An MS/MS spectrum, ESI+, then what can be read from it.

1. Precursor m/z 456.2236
131.0705 100 C6H11O3+, 103.0756 15 C5H11O2+, 421.1867 14 C22H29O8+, 117.0912 12 C6H13O2+, 361.1649 10 C20H25O6+, 407.1736 10, 389.1606 8 C21H25O7+, 343.1544 8 C20H23O5+, 403.1727 8, 393.1931 8, 375.1807 6 C21H27O6+, 379.1762 6 C20H27O7+, 115.0755 5 C6H11O2+, 361.1273 5
Result: Ion C22H34NO9+, likely [M+NH4]+ of C22H30O9; structure open. It comes off at 422 s.

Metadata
Source given for the study: Ocean Environmental Samples
Mass spectrometer: Q Exactive
Sample metadata: method: Q Exactive
Study: 220420 EcoHABMBARI0421 EnvMetabOrbi
